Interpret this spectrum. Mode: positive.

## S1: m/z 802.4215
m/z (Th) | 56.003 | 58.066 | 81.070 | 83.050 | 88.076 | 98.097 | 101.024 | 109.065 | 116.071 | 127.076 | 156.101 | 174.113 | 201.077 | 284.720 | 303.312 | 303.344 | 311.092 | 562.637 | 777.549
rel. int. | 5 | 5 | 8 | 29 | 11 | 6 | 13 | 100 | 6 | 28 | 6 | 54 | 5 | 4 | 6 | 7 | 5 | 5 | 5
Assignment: C39H64NO16+; most likely C39H63NO16 as [M+H]+. No structure assigned. Class: Carboxylic acids and derivatives. Estimated probability 0.98. Elutes at 5.3 min.
Possible structures for C39H63NO16 [M+H]+ (probability): COC1C(O)CC(=O)OC(C)CC=CC=CC(O)C(C)CC(CC=O)C1OC1OC(C)C(OC2CC(C)(O)C(OC(=O)CCC(=O)O)C(C)O2)C(N(C)C)C1O (in silico) 0.17; Maridomycin VI, COC1C(OC(C)=O)CC(=O)OC(C)CC2OC2C=CC(O)C(C)CC(CC=O)C1OC1OC(C)C(OC2CC(C)(O)C(OC(C)=O)C(C)O2)C(N(C)C)C1O 0.06; COC1C(OC(C)=O)CC(=O)OC(C)CC(O)C=CCC(=O)C(C)CC(CC=O)C1OC1OC(C)C(OC2CC(C)(O)C(OC(C)=O)C(C)O2)C(N(C)C)C1O 0.04; something else 0.73
Annotated peaks: m/z 311.092 C18H15O5+; m/z 201.077 C9H13O5+; m/z 174.113 C8H16NO3+; m/z 156.101 C8H14NO2+; m/z 127.076 C7H11O2+; m/z 116.071 C5H10NO2+; m/z 109.065 C7H9O+; m/z 101.024 C4H5O3+; m/z 98.097 C6H12N+; m/z 88.076 C4H10NO+; m/z 83.050 C5H7O+; m/z 81.070 C6H9+; m/z 58.066 C3H8N+

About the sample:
Mass spectrometer: Q Exactive HF
Preparation in this study: Natural product mixture at 5 ug/mL; Q Exactive HF; acquisition modes DDA, DIA (SWATH-like) and AIF.
Dose: 5 ug/mL
Method: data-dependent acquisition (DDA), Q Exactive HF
Run type: standard
Material: mixture of natural product standards
Title: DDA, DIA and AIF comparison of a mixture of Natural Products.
Keywords: DDA MS/MS, DIA, AIF, Natural Products
MassIVE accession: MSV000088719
